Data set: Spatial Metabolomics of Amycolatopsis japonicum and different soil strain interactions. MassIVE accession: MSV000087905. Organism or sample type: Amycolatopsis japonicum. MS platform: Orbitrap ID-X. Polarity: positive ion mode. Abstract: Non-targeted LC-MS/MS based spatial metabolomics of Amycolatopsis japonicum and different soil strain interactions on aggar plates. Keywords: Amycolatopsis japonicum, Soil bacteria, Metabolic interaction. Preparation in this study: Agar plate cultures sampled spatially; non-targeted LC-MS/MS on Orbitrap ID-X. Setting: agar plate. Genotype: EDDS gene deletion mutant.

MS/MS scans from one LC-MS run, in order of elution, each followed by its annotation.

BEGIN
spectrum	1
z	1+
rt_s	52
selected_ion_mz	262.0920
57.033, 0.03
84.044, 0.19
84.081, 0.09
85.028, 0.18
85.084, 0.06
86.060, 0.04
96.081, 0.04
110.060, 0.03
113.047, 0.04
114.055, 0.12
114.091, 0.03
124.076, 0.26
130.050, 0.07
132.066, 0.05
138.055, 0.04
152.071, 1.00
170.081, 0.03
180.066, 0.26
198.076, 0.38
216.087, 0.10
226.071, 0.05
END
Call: Ion C10H16NO7+, likely [M+H]+ of C10H15NO7; structure open. Likely class: Carboxylic acids and derivatives.
Candidates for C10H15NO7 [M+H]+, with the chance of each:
  O=C(O)CCC(C(=O)O)N1CC(O)CC1C(=O)O: 0.19
  O=C(O)CCC(=O)CNC(CCC(=O)O)C(=O)O (in silico): 0.03
  none of these: 0.78
Peaks:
  84.044: C4H6NO+
  84.081: C5H10N+
  85.028: C4H5O2+
  86.060: C4H8NO+
  114.055: C5H8NO2+
  124.076: C7H10NO+
  130.050: C5H8NO3+
  132.066: C5H10NO3+
  152.071: C8H10NO2+
  180.066: C9H10NO3+ (loss of CH6O4)
  198.076: C9H12NO4+ (loss of CH2O2 + H2O)
  216.087: C9H14NO5+ (loss of CH2O2)
  226.071: C10H12NO5+ (loss of 2 H2O)

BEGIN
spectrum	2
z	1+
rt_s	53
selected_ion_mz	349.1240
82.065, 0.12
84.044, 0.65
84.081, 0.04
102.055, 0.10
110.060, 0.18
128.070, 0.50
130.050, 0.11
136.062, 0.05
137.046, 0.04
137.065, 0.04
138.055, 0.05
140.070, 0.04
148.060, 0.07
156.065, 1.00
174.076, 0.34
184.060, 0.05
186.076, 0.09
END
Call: Ion C13H21N2O9+, likely [M+H]+ of C13H20N2O9; structure open. Likely class: Carboxylic acids and derivatives.
Peaks:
  82.065: C5H8N+
  84.044: C4H6NO+
  102.055: C4H8NO2+
  110.060: C6H8NO+
  128.070: C6H10NO2+
  130.050: C5H8NO3+
  138.055: C7H8NO2+
  140.070: C7H10NO2+
  148.060: C5H10NO4+
  156.065: C7H10NO3+
  174.076: C7H12NO4+
  184.060: C8H10NO4+
  186.076: C8H12NO4+

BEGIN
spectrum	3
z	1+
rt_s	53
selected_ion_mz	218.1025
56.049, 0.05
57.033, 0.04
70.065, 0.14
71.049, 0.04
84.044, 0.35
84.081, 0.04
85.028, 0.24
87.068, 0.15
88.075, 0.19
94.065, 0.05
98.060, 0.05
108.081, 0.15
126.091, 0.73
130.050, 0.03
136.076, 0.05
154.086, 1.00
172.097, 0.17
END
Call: Ion C9H16NO5+, likely [M+H]+ of C9H15NO5; structure open. Likely class: Carboxylic acids and derivatives.
Candidates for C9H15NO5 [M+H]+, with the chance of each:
  CC(=O)C(C)NC(CCC(=O)O)C(=O)O (in silico): 0.18
  none of these: 0.82
Peaks:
  56.049: C3H6N+
  57.033: C3H5O+
  70.065: C4H8N+
  84.044: C4H6NO+
  85.028: C4H5O2+
  88.075: C4H10NO+
  94.065: C6H8N+
  98.060: C5H8NO+
  108.081: C7H10N+
  126.091: C7H12NO+ (loss of C2H4O4)
  136.076: C8H10NO+ (loss of CH6O4)
  154.086: C8H12NO2+ (loss of CH2O2 + H2O)
  172.097: C8H14NO3+ (loss of CH2O2)

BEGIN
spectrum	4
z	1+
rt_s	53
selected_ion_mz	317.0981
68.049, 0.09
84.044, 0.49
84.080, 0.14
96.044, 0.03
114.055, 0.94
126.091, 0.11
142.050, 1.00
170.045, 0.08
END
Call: Ion C12H17N2O8+, likely [M+H]+ of C12H16N2O8; structure open. Likely class: Carboxylic acids and derivatives.
Candidates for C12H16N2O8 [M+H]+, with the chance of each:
  O=C(O)CCC(NC(=O)CN1C(=O)CCC1C(=O)O)C(=O)O (in silico): 0.16
  O=C(O)CCC(NC(=O)C1CCC(=O)N1CC(=O)O)C(=O)O (in silico): 0.04
  none of these: 0.80
Peaks:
  68.049: C4H6N+
  84.044: C4H6NO+
  84.080: C5H10N+
  114.055: C5H8NO2+
  126.091: C7H12NO+
  142.050: C6H8NO3+
  170.045: C7H8NO4+

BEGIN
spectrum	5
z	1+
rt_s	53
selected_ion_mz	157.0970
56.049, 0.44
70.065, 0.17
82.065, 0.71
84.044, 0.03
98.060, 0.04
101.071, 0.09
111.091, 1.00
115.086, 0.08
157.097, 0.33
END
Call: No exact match. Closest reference: 5-hydroxyectoine, CC1=NC(C(=O)O)C(O)CN1 ([M+H]+ 159.0764), shifted by -1.9793 (+CH2 -O). Likely C7H12N2O2, observed as [M+H]+. The scaffold is a hypothesis.
Peaks:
  56.049: C3H6N+
  70.065: C4H8N+ (loss of C3H5NO2)
  82.065: C5H8N+ (loss of C2H5NO2)
  84.044: C4H6NO+ (loss of C3H7NO)
  98.060: C5H8NO+ (loss of C2H5NO)
  111.091: C6H11N2+ (loss of CH2O2)
  115.086: C5H11N2O+ (loss of C2H2O)
  157.097: C7H13N2O2+ precursor

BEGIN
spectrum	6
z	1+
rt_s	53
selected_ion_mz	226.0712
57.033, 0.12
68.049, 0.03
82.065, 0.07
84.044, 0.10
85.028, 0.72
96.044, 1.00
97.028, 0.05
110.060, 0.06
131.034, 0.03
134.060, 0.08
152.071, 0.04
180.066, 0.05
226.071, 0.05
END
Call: The ion is C10H12NO5+.
Peaks:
  57.033: C3H5O+
  82.065: C5H8N+
  84.044: C4H6NO+
  85.028: C4H5O2+
  96.044: C5H6NO+
  97.028: C5H5O2+
  110.060: C6H8NO+
  134.060: C8H8NO+ (loss of C2H4O4)
  180.066: C9H10NO3+ (loss of CH2O2)
  226.071: C10H12NO5+ precursor

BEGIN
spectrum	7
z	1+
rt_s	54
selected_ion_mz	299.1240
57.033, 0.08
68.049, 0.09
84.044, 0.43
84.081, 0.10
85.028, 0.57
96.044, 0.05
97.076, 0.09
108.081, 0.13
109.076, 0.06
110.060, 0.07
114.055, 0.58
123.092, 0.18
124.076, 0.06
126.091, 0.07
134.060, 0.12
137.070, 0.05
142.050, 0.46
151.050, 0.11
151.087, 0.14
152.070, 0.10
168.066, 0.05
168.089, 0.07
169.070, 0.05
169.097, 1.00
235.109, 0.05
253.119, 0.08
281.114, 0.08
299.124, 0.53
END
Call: The ion is C13H19N2O6+. Likely class: Carboxylic acids and derivatives.
Peaks:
  57.033: C3H5O+
  68.049: C4H6N+
  84.044: C4H6NO+
  84.081: C5H10N+
  85.028: C4H5O2+
  96.044: C5H6NO+
  97.076: C5H9N2+
  108.081: C7H10N+
  109.076: C6H9N2+
  110.060: C6H8NO+
  114.055: C5H8NO2+
  123.092: C7H11N2+
  124.076: C7H10NO+
  126.091: C7H12NO+
  134.060: C8H8NO+
  137.070: C7H9N2O+
  142.050: C6H8NO3+
  151.050: C7H7N2O2+
  151.087: C8H11N2O+
  152.070: C8H10NO2+
  168.066: C8H10NO3+
  169.070: C5H13O6+
  169.097: C8H13N2O2+
  253.119: C12H17N2O4+ (loss of CH2O2)
  299.124: C13H19N2O6+ precursor

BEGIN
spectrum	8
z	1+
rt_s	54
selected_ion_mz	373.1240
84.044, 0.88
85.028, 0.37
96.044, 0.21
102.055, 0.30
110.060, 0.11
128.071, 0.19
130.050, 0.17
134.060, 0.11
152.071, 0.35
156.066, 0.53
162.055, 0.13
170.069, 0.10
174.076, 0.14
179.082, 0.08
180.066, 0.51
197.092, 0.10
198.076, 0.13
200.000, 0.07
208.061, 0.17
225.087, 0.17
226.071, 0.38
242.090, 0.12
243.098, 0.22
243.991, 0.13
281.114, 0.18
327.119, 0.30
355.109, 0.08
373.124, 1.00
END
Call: Ion C15H21N2O9+, likely [M+H]+ of C15H20N2O9; structure open.
Peaks:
  84.044: C4H6NO+
  85.028: C4H5O2+
  96.044: C5H6NO+
  102.055: C4H8NO2+
  110.060: C6H8NO+
  128.071: C6H10NO2+
  130.050: C5H8NO3+
  134.060: C8H8NO+
  152.071: C8H10NO2+
  156.066: C7H10NO3+
  162.055: C9H8NO2+
  170.069: C7H10N2O3+•
  174.076: C7H12NO4+
  179.082: C9H11N2O2+
  180.066: C9H10NO3+
  197.092: C9H13N2O3+
  198.076: C9H12NO4+
  208.061: C10H10NO4+
  225.087: C10H13N2O4+
  226.071: C10H12NO5+
  242.090: C10H14N2O5+•
  243.098: C10H15N2O5+
  281.114: C13H17N2O5+ (loss of C2H4O4)
  327.119: C14H19N2O7+ (loss of CH2O2)
  373.124: C15H21N2O9+ precursor
